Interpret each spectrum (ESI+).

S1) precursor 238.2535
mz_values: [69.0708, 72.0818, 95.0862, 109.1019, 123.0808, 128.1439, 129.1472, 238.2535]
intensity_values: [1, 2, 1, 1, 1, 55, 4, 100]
Ion formula C16H32N+; adduct and structure open. (p = 0.99). tR 537 s.
Fragment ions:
- m/z 128.1439 C8H18N+ (loss of C8H14)
- m/z 238.2535 C16H32N+ (precursor)

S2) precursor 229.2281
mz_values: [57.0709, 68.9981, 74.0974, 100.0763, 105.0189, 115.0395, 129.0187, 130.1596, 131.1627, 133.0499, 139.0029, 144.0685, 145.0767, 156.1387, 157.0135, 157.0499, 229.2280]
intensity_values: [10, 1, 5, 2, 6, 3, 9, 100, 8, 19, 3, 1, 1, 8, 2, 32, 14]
C13H29N2O+; most likely C13H28N2O as [M+H]+. No structure assigned. (p = 0.96). tR 610 s.
Fragment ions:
- m/z 57.0709 C4H9+ (loss of C9H20N2O)
- m/z 74.0974 C4H12N+ (loss of C9H17NO)
- m/z 130.1596 C8H20N+ (loss of C5H9NO)
- m/z 156.1387 C9H18NO+ (loss of C4H11N)
- m/z 229.2280 C13H29N2O+ (precursor)
Candidates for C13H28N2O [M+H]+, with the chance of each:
- 1,1,3-tributylurea, CCCCNC(=O)N(CCCC)CCCC, p=0.29
- not listed, p=0.71

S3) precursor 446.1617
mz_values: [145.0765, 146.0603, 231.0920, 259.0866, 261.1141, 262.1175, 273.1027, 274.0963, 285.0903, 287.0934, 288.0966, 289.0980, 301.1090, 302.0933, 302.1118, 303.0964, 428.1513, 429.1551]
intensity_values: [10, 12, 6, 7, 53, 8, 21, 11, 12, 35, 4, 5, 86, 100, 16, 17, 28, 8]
Best formula C19H21ClFN9O as [M+H]+; not identified further. tR 616 s.
Fragment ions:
- m/z 145.0765 C9H9N2+
- m/z 146.0603 C9H8NO+
- m/z 261.1141 C16H13N4+ (loss of C3H9ClFN5O)
- m/z 274.0963 C10H9FN9+ (loss of C9H13ClO)
- m/z 287.0934 C9H13ClFN8+ (loss of C10H9NO)
- m/z 301.1090 C10H15ClFN8+ (loss of C9H7NO)
- m/z 428.1513 C19H20ClFN9+ (loss of H2O)

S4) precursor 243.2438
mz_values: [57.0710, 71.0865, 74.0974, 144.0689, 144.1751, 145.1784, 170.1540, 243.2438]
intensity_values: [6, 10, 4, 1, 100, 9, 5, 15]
C14H31N2O+; most likely C14H30N2O as [M+H]+. No structure assigned. (p = 0.99). tR 640 s.
Fragment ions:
- m/z 57.0710 C4H9+ (loss of C10H22N2O)
- m/z 71.0865 C5H11+ (loss of C9H20N2O)
- m/z 144.1751 C9H22N+ (loss of C5H9NO)
- m/z 170.1540 C10H20NO+ (loss of C4H11N)
- m/z 243.2438 C14H31N2O+ (precursor)

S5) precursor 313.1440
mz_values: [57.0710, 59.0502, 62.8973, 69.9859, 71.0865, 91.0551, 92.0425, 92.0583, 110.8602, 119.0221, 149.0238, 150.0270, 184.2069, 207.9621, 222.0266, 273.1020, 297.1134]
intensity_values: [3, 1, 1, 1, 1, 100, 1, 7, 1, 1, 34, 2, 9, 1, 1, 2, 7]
Benzyl butyl phthalate, CCCCOC(=O)c1ccccc1C(=O)OCc1ccccc1 or a close isomer (C19H20O4, [M+H]+). Class: Benzene and substituted derivatives. (p = 0.92). tR 667 s.
Fragment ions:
- m/z 91.0551 C7H7+
- m/z 149.0238 C8H5O3+ (loss of C11H16O)
- m/z 297.1134 C18H17O4+ (loss of CH4)
Candidates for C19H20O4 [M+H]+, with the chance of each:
- Benzyl butyl phthalate, CCCCOC(=O)c1ccccc1C(=O)OCc1ccccc1, p=0.92
- not listed, p=0.08

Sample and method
Species: Homo sapiens
Acquired on: Q Exactive
Treatment: Propionate
Time: 0 h
Material: cultured cells
Data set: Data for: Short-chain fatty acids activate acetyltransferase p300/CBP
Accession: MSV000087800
